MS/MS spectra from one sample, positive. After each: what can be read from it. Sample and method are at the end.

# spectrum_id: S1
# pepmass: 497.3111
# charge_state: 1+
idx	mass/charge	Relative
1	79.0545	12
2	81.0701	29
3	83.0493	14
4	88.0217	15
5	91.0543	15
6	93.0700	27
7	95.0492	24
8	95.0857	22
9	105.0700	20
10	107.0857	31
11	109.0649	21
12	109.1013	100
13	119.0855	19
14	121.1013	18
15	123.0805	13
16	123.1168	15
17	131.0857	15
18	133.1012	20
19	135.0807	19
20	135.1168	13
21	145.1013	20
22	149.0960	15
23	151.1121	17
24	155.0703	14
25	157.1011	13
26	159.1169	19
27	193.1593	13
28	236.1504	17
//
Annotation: Composition C27H45O8+; not identified further. Eluted at 9.5 min.
Annotated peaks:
  79.0545: C6H7+
  81.0701: C6H9+
  83.0493: C5H7O+
  91.0543: C7H7+
  93.0700: C7H9+
  95.0492: C6H7O+
  95.0857: C7H11+
  105.0700: C8H9+
  107.0857: C8H11+
  109.0649: C7H9O+
  109.1013: C8H13+
  119.0855: C9H11+
  121.1013: C9H13+
  123.0805: C8H11O+
  123.1168: C9H15+
  131.0857: C10H11+
  133.1012: C10H13+
  135.0807: C9H11O+
  135.1168: C10H15+
  145.1013: C11H13+
  149.0960: C10H13O+
  151.1121: C10H15O+
  155.0703: C8H11O3+
  157.1011: C12H13+
  159.1169: C12H15+
  193.1593: C13H21O+

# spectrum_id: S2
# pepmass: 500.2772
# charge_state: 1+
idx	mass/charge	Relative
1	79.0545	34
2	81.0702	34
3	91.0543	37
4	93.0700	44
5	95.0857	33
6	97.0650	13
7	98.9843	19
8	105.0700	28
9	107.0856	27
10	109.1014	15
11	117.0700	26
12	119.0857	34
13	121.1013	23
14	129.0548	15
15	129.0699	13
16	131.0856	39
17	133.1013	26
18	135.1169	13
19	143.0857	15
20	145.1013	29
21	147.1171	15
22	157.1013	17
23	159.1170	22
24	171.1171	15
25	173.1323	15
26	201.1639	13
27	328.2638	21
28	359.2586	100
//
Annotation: Fragments are those of a lysophosphatidylethanolamine. Mass fits LPE 20:5, C25H42NO7P, as [M+H]+. Eluted at 9.6 min.
Annotated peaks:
  79.0545: C6H7+
  81.0702: C6H9+
  91.0543: C7H7+
  93.0700: C7H9+
  95.0857: C7H11+
  97.0650: C6H9O+
  98.9843: H4O4P+
  105.0700: C8H9+
  107.0856: C8H11+
  109.1014: C8H13+
  117.0700: C9H9+
  119.0857: C9H11+
  121.1013: C9H13+
  129.0548: C6H9O3+
  129.0699: C10H9+
  131.0856: C10H11+
  133.1013: C10H13+
  135.1169: C10H15+
  143.0857: C11H11+
  145.1013: C11H13+
  147.1171: C11H15+
  157.1013: C12H13+
  159.1170: C12H15+
  171.1171: C13H15+
  173.1323: C13H17+
  201.1639: C15H21+
  328.2638: C22H34NO+
  359.2586: C23H35O3+

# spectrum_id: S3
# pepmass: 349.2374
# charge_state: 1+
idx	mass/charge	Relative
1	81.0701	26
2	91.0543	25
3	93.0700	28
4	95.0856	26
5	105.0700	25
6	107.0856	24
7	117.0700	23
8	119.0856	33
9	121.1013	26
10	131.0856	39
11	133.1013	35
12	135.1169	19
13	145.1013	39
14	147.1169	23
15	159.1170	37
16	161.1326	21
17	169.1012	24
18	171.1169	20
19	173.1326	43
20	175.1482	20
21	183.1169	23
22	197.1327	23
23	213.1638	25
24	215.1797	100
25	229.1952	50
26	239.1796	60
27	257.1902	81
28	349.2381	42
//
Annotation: Composition C21H33O4+; not identified further. Eluted at 9.6 min.
Annotated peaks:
  81.0701: C6H9+
  91.0543: C7H7+
  93.0700: C7H9+
  95.0856: C7H11+
  105.0700: C8H9+
  107.0856: C8H11+
  117.0700: C9H9+
  119.0856: C9H11+
  121.1013: C9H13+
  131.0856: C10H11+
  133.1013: C10H13+
  135.1169: C10H15+
  145.1013: C11H13+
  147.1169: C11H15+
  159.1170: C12H15+
  161.1326: C12H17+
  169.1012: C13H13+
  171.1169: C13H15+
  173.1326: C13H17+
  175.1482: C13H19+
  183.1169: C14H15+
  213.1638: C16H21+
  215.1797: C16H23+
  229.1952: C17H25+
  239.1796: C18H23+
  257.1902: C18H25O+ loss of C3H8O3
  349.2381: precursor

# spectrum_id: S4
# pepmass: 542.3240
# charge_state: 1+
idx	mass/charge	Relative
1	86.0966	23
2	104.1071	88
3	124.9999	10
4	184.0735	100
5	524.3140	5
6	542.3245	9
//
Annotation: Level 3: LPC 20:5 | C28H48NO7P | [M+H]+. Eluted at 9.6 min.
Annotated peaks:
  86.0966: C5H12N+
  104.1071: C5H14NO+
  124.9999: C2H6O4P+
  184.0735: C5H15NO4P+
  524.3140: C28H47NO6P+ loss of H2O
  542.3245: precursor

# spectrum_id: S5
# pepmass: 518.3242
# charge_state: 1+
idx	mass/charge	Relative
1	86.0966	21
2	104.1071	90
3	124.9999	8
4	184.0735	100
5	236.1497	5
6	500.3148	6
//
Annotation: lysophosphatidylcholine; LPC 18:3; C26H48NO7P; [M+H]+. Eluted at 9.6 min.
Annotated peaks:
  86.0966: C5H12N+
  104.1071: C5H14NO+
  124.9999: C2H6O4P+
  184.0735: C5H15NO4P+
  500.3148: C26H47NO6P+ loss of H2O

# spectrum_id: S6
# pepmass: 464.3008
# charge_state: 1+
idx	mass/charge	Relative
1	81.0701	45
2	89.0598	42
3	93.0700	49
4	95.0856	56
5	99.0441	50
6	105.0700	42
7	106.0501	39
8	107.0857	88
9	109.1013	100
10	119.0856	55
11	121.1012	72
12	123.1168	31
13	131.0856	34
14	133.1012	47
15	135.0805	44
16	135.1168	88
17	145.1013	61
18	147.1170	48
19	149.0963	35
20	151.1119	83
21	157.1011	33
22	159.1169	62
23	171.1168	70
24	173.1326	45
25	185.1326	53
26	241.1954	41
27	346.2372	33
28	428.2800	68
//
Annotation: Composition C26H42NO6+; not identified further. Eluted at 9.6 min.
Annotated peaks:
  81.0701: C6H9+
  93.0700: C7H9+
  95.0856: C7H11+
  99.0441: C5H7O2+
  105.0700: C8H9+
  106.0501: C3H8NO3+
  107.0857: C8H11+
  109.1013: C8H13+
  119.0856: C9H11+
  121.1012: C9H13+
  123.1168: C9H15+
  131.0856: C10H11+
  133.1012: C10H13+
  135.0805: C9H11O+
  135.1168: C10H15+
  145.1013: C11H13+
  147.1170: C11H15+
  149.0963: C10H13O+
  151.1119: C10H15O+
  157.1011: C12H13+
  159.1169: C12H15+
  171.1168: C13H15+
  173.1326: C13H17+
  185.1326: C14H17+
  241.1954: C18H25+
  346.2372: C21H32NO3+
  428.2800: C26H38NO4+ loss of 2 H2O

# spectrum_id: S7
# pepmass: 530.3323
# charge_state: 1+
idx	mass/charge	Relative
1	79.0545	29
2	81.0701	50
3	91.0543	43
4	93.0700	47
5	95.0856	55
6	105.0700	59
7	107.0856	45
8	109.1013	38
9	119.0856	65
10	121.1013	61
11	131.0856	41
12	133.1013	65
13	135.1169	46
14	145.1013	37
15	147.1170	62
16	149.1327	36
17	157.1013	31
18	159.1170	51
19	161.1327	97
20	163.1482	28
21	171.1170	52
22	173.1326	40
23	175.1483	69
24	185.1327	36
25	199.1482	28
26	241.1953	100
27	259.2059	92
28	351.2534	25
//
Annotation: C27H48NO9+; most likely C27H44O9 as [M+NH4]+. No structure assigned. Eluted at 9.6 min.
Annotated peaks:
  79.0545: C6H7+
  81.0701: C6H9+
  91.0543: C7H7+
  93.0700: C7H9+
  95.0856: C7H11+
  105.0700: C8H9+
  107.0856: C8H11+
  109.1013: C8H13+
  119.0856: C9H11+
  121.1013: C9H13+
  131.0856: C10H11+
  133.1013: C10H13+
  135.1169: C10H15+
  145.1013: C11H13+
  147.1170: C11H15+
  149.1327: C11H17+
  157.1013: C12H13+
  159.1170: C12H15+
  161.1327: C12H17+
  163.1482: C12H19+
  171.1170: C13H15+
  173.1326: C13H17+
  175.1483: C13H19+
  185.1327: C14H17+
  199.1482: C15H19+
  241.1953: C18H25+
  259.2059: C18H27O+
  351.2534: C21H35O4+

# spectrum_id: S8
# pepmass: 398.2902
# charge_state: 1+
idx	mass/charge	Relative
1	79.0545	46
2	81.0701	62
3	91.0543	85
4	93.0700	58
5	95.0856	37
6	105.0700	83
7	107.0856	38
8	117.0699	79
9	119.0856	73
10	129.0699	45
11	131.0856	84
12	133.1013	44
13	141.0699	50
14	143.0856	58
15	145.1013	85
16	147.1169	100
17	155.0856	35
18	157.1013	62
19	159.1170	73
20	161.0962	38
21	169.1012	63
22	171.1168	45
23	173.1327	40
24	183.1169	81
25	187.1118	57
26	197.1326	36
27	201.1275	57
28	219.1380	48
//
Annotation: C22H40NO5+; most likely C22H36O5 as [M+NH4]+. No structure assigned. Eluted at 9.6 min.
Annotated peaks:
  79.0545: C6H7+
  81.0701: C6H9+
  91.0543: C7H7+
  93.0700: C7H9+
  95.0856: C7H11+
  105.0700: C8H9+
  107.0856: C8H11+
  117.0699: C9H9+
  119.0856: C9H11+
  129.0699: C10H9+
  131.0856: C10H11+
  133.1013: C10H13+
  141.0699: C11H9+
  143.0856: C11H11+
  145.1013: C11H13+
  147.1169: C11H15+
  155.0856: C12H11+
  157.1013: C12H13+
  159.1170: C12H15+
  161.0962: C11H13O+
  169.1012: C13H13+
  171.1168: C13H15+
  173.1327: C13H17+
  183.1169: C14H15+
  187.1118: C13H15O+
  197.1326: C15H17+
  201.1275: C14H17O+

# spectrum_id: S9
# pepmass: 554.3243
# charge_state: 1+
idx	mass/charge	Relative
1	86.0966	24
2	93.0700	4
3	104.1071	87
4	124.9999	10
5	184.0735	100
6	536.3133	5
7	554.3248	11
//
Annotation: LPC 21:6, C29H48NO7P, [M+H]+; lysophosphatidylcholine by its class-specific fragments. Eluted at 9.7 min.
Annotated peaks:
  86.0966: C5H12N+
  93.0700: C7H9+
  104.1071: C5H14NO+
  124.9999: C2H6O4P+
  184.0735: C5H15NO4P+
  536.3133: C29H47NO6P+ loss of H2O
  554.3248: precursor

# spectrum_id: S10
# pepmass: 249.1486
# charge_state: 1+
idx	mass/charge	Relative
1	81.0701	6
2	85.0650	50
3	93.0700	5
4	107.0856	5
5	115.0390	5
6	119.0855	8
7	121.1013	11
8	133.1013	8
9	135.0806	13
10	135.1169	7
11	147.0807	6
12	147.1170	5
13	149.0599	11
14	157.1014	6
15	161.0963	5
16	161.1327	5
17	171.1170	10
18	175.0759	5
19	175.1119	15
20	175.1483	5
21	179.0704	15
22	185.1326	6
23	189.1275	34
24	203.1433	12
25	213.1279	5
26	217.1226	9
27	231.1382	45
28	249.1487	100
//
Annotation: C15H21O3+; most likely C15H20O3 as [M+H]+. No structure assigned. Eluted at 9.7 min.
Annotated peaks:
  81.0701: C6H9+
  85.0650: C5H9O+
  93.0700: C7H9+
  107.0856: C8H11+
  115.0390: C5H7O3+
  119.0855: C9H11+
  121.1013: C9H13+
  133.1013: C10H13+
  135.0806: C9H11O+
  135.1169: C10H15+
  147.0807: C10H11O+
  147.1170: C11H15+
  149.0599: C9H9O2+
  157.1014: C12H13+ loss of C3H8O3
  161.0963: C11H13O+ loss of C4H8O2
  161.1327: C12H17+ loss of C3H4O3
  171.1170: C13H15+ loss of C2H6O3
  175.0759: C11H11O2+ loss of C4H10O
  175.1119: C12H15O+ loss of C3H6O2
  175.1483: C13H19+ loss of C2H2O3
  179.0704: C10H11O3+ loss of C5H10
  185.1326: C14H17+ loss of CH2O2 + H2O
  189.1275: C13H17O+ loss of C2H4O2
  203.1433: C14H19O+ loss of CH2O2
  213.1279: C15H17O+ loss of 2 H2O
  217.1226: C14H17O2+ loss of CH4O
  231.1382: C15H19O2+ loss of H2O
  249.1487: precursor

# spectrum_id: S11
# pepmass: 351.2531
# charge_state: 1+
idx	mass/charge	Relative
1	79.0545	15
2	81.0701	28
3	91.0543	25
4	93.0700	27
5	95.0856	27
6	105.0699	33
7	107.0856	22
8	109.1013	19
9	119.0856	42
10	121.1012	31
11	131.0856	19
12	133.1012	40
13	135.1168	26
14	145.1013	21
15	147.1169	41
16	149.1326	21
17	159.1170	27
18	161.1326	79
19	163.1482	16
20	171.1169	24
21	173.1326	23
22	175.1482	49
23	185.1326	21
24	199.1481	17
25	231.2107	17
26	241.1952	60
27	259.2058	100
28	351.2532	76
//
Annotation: Composition C21H35O4+; not identified further. Eluted at 9.7 min.
Annotated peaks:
  79.0545: C6H7+
  81.0701: C6H9+
  91.0543: C7H7+
  93.0700: C7H9+
  95.0856: C7H11+
  105.0699: C8H9+
  107.0856: C8H11+
  109.1013: C8H13+
  119.0856: C9H11+
  121.1012: C9H13+
  131.0856: C10H11+
  133.1012: C10H13+
  135.1168: C10H15+
  145.1013: C11H13+
  147.1169: C11H15+
  149.1326: C11H17+
  159.1170: C12H15+
  161.1326: C12H17+
  163.1482: C12H19+
  171.1169: C13H15+
  173.1326: C13H17+
  175.1482: C13H19+
  185.1326: C14H17+
  231.2107: C17H27+
  241.1952: C18H25+
  259.2058: C18H27O+ loss of C3H8O3
  351.2532: precursor

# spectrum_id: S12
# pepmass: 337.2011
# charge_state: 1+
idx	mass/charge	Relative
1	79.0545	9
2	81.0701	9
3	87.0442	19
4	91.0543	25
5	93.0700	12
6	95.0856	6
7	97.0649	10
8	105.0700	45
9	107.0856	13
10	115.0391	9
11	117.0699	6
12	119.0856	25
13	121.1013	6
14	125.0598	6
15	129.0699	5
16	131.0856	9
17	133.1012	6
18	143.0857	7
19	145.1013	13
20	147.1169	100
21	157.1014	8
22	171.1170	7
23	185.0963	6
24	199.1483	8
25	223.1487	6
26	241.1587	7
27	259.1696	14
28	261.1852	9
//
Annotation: C19H29O5+; most likely C19H28O5 as [M+H]+. No structure assigned. Eluted at 9.8 min.
Annotated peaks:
  79.0545: C6H7+
  81.0701: C6H9+
  87.0442: C4H7O2+
  91.0543: C7H7+
  93.0700: C7H9+
  95.0856: C7H11+
  97.0649: C6H9O+
  105.0700: C8H9+
  107.0856: C8H11+
  115.0391: C5H7O3+
  117.0699: C9H9+
  119.0856: C9H11+
  121.1013: C9H13+
  125.0598: C7H9O2+
  129.0699: C10H9+
  131.0856: C10H11+
  133.1012: C10H13+
  143.0857: C11H11+
  145.1013: C11H13+
  147.1169: C11H15+
  157.1014: C12H13+
  171.1170: C13H15+
  185.0963: C13H13O+
  199.1483: C15H19+
  223.1487: C17H19+
  241.1587: C17H21O+ loss of C2H8O4
  259.1696: C17H23O2+ loss of C2H6O3
  261.1852: C17H25O2+ loss of C2H4O3

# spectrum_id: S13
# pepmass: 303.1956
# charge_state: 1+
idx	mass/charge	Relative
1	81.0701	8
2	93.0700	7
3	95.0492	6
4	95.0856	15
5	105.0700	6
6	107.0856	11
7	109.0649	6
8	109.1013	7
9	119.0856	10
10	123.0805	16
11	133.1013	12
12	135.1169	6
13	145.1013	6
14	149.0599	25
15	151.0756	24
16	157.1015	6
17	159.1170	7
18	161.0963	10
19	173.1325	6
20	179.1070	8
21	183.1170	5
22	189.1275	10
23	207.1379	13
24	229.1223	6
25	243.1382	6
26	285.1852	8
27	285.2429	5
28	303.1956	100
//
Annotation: Composition C19H27O3+; not identified further. Eluted at 9.8 min.
Annotated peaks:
  81.0701: C6H9+
  93.0700: C7H9+
  95.0492: C6H7O+
  95.0856: C7H11+
  105.0700: C8H9+
  107.0856: C8H11+
  109.0649: C7H9O+
  109.1013: C8H13+
  119.0856: C9H11+
  123.0805: C8H11O+
  133.1013: C10H13+
  135.1169: C10H15+
  145.1013: C11H13+
  149.0599: C9H9O2+
  151.0756: C9H11O2+
  157.1015: C12H13+
  159.1170: C12H15+
  161.0963: C11H13O+
  173.1325: C13H17+
  179.1070: C11H15O2+
  183.1170: C14H15+
  189.1275: C13H17O+
  207.1379: C13H19O2+ loss of C6H8O
  229.1223: C15H17O2+ loss of C4H10O
  243.1382: C16H19O2+ loss of C3H8O
  285.1852: C19H25O2+ loss of H2O
  303.1956: precursor

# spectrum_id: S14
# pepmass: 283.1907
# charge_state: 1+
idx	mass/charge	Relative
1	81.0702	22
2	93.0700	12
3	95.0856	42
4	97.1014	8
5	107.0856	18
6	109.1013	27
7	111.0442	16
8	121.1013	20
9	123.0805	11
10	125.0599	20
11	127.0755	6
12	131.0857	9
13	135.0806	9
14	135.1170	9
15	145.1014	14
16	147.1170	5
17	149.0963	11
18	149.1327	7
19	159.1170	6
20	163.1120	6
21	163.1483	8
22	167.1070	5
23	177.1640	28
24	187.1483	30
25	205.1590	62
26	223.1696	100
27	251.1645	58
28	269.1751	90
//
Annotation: Composition C16H27O4+; not identified further. Eluted at 9.9 min.
Annotated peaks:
  81.0702: C6H9+
  93.0700: C7H9+
  95.0856: C7H11+
  97.1014: C7H13+
  107.0856: C8H11+
  109.1013: C8H13+
  111.0442: C6H7O2+
  121.1013: C9H13+
  123.0805: C8H11O+
  125.0599: C7H9O2+
  127.0755: C7H11O2+
  131.0857: C10H11+
  135.0806: C9H11O+
  135.1170: C10H15+
  145.1014: C11H13+
  147.1170: C11H15+
  149.0963: C10H13O+
  149.1327: C11H17+
  163.1120: C11H15O+
  163.1483: C12H19+
  167.1070: C10H15O2+
  177.1640: C13H21+
  187.1483: C14H19+ loss of C2H8O4
  205.1590: C14H21O+ loss of C2H6O3
  223.1696: C14H23O2+ loss of C2H4O2
  251.1645: C15H23O3+ loss of CH4O
  269.1751: C15H25O4+ loss of CH2

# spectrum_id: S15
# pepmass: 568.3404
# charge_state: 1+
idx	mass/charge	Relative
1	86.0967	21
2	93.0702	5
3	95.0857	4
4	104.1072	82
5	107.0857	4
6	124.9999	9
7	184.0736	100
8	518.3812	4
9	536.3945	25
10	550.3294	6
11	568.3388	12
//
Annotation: lysophosphatidylcholine; LPC 22:6; C30H50NO7P; [M+H]+. Eluted at 9.9 min.
Annotated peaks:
  86.0967: C5H12N+
  93.0702: C7H9+
  95.0857: C7H11+
  104.1072: C5H14NO+
  107.0857: C8H11+
  124.9999: C2H6O4P+
  184.0736: C5H15NO4P+
  550.3294: C30H49NO6P+ loss of H2O
  568.3388: precursor

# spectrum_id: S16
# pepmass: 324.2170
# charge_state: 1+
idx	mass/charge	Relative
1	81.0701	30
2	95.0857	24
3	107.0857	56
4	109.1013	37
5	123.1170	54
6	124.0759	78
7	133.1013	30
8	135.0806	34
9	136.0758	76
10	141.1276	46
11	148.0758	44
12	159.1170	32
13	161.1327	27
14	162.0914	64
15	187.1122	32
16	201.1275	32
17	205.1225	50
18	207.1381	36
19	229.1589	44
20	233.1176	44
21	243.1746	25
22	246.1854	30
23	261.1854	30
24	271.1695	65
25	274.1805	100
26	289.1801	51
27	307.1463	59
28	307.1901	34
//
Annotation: Composition C18H30NO4+; not identified further. Eluted at 9.9 min.
Annotated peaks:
  81.0701: C6H9+
  95.0857: C7H11+
  107.0857: C8H11+
  109.1013: C8H13+
  123.1170: C9H15+
  133.1013: C10H13+
  135.0806: C9H11O+
  141.1276: C9H17O+
  159.1170: C12H15+
  161.1327: C12H17+
  162.0914: C10H12NO+
  205.1225: C13H17O2+
  207.1381: C13H19O2+
  229.1589: C16H21O+ loss of C2H9NO3
  243.1746: C17H23O+ loss of CH7NO3
  246.1854: C16H24NO+ loss of C2H6O3
  261.1854: C17H25O2+ loss of CH5NO2
  271.1695: C18H23O2+ loss of 2 H2O + NH3
  274.1805: C17H24NO2+ loss of CH6O2
  289.1801: C18H25O3+ loss of H2O + NH3
  307.1901: C18H27O4+ loss of NH3

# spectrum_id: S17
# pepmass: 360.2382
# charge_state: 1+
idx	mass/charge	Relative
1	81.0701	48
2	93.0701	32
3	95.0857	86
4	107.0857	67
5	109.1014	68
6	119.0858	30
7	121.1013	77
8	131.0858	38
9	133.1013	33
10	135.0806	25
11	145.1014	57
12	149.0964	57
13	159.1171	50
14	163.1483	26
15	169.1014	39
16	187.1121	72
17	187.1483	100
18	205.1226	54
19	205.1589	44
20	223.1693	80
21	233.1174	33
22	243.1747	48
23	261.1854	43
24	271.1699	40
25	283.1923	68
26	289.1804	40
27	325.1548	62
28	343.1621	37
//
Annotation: C18H34NO6+; most likely C18H30O6 as [M+NH4]+. No structure assigned. Eluted at 9.9 min.
Annotated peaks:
  81.0701: C6H9+
  93.0701: C7H9+
  95.0857: C7H11+
  107.0857: C8H11+
  109.1014: C8H13+
  119.0858: C9H11+
  121.1013: C9H13+
  131.0858: C10H11+
  133.1013: C10H13+
  135.0806: C9H11O+
  145.1014: C11H13+
  149.0964: C10H13O+
  159.1171: C12H15+
  163.1483: C12H19+
  169.1014: C13H13+
  187.1121: C13H15O+
  187.1483: C14H19+
  223.1693: C14H23O2+
  243.1747: C17H23O+
  261.1854: C17H25O2+ loss of CH9NO4
  271.1699: C18H23O2+ loss of H11NO4
  289.1804: C18H25O3+ loss of H9NO3

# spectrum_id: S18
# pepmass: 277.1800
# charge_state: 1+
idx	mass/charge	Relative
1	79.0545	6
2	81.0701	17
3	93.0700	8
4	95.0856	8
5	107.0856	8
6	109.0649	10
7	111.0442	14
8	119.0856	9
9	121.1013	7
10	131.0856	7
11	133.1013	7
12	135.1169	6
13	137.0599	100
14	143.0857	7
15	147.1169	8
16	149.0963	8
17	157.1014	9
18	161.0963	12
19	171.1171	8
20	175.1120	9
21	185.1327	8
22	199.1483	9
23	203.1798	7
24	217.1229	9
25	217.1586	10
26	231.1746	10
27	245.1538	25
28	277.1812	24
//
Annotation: Composition C17H25O3+; not identified further. Eluted at 9.9 min.
Annotated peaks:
  79.0545: C6H7+
  81.0701: C6H9+
  93.0700: C7H9+
  95.0856: C7H11+
  107.0856: C8H11+
  109.0649: C7H9O+
  111.0442: C6H7O2+
  119.0856: C9H11+
  121.1013: C9H13+
  131.0856: C10H11+
  133.1013: C10H13+
  135.1169: C10H15+
  137.0599: C8H9O2+
  143.0857: C11H11+
  147.1169: C11H15+
  149.0963: C10H13O+
  157.1014: C12H13+
  161.0963: C11H13O+
  171.1171: C13H15+
  175.1120: C12H15O+
  185.1327: C14H17+ loss of C3H8O3
  199.1483: C15H19+ loss of C2H6O3
  203.1798: C15H23+ loss of C2H2O3
  217.1229: C14H17O2+ loss of C3H8O
  217.1586: C15H21O+ loss of C2H4O2
  231.1746: C16H23O+ loss of CH2O2
  245.1538: C16H21O2+ loss of CH4O
  277.1812: precursor

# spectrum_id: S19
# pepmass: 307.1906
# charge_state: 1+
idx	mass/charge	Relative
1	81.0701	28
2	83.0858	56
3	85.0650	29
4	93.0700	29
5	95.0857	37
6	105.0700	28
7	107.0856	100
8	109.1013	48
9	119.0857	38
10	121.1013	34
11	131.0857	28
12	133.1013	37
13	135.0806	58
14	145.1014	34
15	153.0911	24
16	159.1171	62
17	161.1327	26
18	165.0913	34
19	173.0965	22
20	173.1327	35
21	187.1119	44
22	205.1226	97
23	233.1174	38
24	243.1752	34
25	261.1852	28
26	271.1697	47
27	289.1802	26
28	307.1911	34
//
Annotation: Composition C18H27O4+; not identified further. May be an in-source fragment of S16. Eluted at 10.0 min.
Annotated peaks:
  81.0701: C6H9+
  83.0858: C6H11+
  85.0650: C5H9O+
  93.0700: C7H9+
  95.0857: C7H11+
  105.0700: C8H9+
  107.0856: C8H11+
  109.1013: C8H13+
  119.0857: C9H11+
  121.1013: C9H13+
  131.0857: C10H11+
  133.1013: C10H13+
  135.0806: C9H11O+
  145.1014: C11H13+
  153.0911: C9H13O2+
  159.1171: C12H15+
  161.1327: C12H17+
  165.0913: C10H13O2+
  173.0965: C12H13O+
  173.1327: C13H17+
  187.1119: C13H15O+
  205.1226: C13H17O2+
  233.1174: C14H17O3+ loss of C4H10O
  243.1752: C17H23O+ loss of CH2O2 + H2O
  261.1852: C17H25O2+ loss of CH2O2
  271.1697: C18H23O2+ loss of 2 H2O
  289.1802: C18H25O3+ loss of H2O
  307.1911: precursor

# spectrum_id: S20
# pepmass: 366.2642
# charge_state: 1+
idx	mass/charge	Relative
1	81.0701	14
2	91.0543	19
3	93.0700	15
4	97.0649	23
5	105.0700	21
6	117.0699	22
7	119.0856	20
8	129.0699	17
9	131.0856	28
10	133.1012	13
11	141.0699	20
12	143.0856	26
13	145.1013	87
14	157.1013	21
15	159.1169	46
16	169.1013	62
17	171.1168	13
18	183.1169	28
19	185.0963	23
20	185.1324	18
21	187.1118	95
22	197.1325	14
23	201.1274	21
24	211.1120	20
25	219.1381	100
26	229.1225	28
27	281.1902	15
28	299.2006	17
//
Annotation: Composition C21H36NO4+; not identified further. Eluted at 10.0 min.
Annotated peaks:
  81.0701: C6H9+
  91.0543: C7H7+
  93.0700: C7H9+
  97.0649: C6H9O+
  105.0700: C8H9+
  117.0699: C9H9+
  119.0856: C9H11+
  129.0699: C10H9+
  131.0856: C10H11+
  133.1012: C10H13+
  141.0699: C11H9+
  143.0856: C11H11+
  145.1013: C11H13+
  157.1013: C12H13+
  159.1169: C12H15+
  169.1013: C13H13+
  171.1168: C13H15+
  183.1169: C14H15+
  185.0963: C13H13O+
  185.1324: C14H17+
  187.1118: C13H15O+
  197.1325: C15H17+
  201.1274: C14H17O+
  219.1381: C14H19O2+
  281.1902: C20H25O+ loss of CH11NO3
  299.2006: C20H27O2+ loss of CH9NO2

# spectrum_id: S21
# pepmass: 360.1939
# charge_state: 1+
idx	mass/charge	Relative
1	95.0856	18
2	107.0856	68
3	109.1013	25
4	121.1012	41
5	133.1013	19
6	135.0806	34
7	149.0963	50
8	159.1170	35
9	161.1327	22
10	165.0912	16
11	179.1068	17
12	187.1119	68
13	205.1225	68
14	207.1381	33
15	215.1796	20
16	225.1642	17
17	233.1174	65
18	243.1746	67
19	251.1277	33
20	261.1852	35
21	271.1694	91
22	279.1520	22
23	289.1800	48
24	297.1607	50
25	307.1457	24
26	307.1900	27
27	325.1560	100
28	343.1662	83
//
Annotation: Composition C18H31ClNO4+; not identified further. Eluted at 10.0 min.
Annotated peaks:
  95.0856: C7H11+
  107.0856: C8H11+
  109.1013: C8H13+
  121.1012: C9H13+
  133.1013: C10H13+
  135.0806: C9H11O+
  149.0963: C10H13O+
  159.1170: C12H15+
  161.1327: C12H17+
  165.0912: C10H13O2+
  179.1068: C11H15O2+
  187.1119: C13H15O+
  207.1381: C13H19O2+
  215.1796: C16H23+
  225.1642: C17H21+
  243.1746: C17H23O+
  261.1852: C17H25O2+ loss of CH6ClNO2
  279.1520: C17H24ClO+ loss of CH7NO3
  307.1457: C18H24ClO2+ loss of 2 H2O + NH3
  325.1560: C18H26ClO3+ loss of H2O + NH3

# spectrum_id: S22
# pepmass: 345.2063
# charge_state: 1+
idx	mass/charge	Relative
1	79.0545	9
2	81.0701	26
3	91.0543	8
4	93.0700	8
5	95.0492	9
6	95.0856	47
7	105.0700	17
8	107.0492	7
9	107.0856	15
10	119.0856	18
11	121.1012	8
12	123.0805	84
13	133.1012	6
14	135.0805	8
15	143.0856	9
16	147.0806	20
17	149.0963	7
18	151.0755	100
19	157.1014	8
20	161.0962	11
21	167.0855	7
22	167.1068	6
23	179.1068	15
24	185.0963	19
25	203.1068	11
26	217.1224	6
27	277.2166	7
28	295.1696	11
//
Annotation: Composition C21H29O4+; not identified further. Eluted at 10.0 min.
Annotated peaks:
  79.0545: C6H7+
  81.0701: C6H9+
  91.0543: C7H7+
  93.0700: C7H9+
  95.0492: C6H7O+
  95.0856: C7H11+
  105.0700: C8H9+
  107.0492: C7H7O+
  107.0856: C8H11+
  119.0856: C9H11+
  121.1012: C9H13+
  123.0805: C8H11O+
  133.1012: C10H13+
  135.0805: C9H11O+
  143.0856: C11H11+
  147.0806: C10H11O+
  149.0963: C10H13O+
  151.0755: C9H11O2+
  157.1014: C12H13+
  161.0962: C11H13O+
  167.0855: C13H11+
  167.1068: C10H15O2+
  179.1068: C11H15O2+
  185.0963: C13H13O+
  203.1068: C13H15O2+
  217.1224: C14H17O2+
  295.1696: C20H23O2+ loss of CH6O2

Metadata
Source given for the study: Ocean Environmental Samples
Acquired on: Q Exactive
Study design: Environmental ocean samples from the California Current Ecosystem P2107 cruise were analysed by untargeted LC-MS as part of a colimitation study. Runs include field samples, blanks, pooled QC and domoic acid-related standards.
Method: Q Exactive
Dataset: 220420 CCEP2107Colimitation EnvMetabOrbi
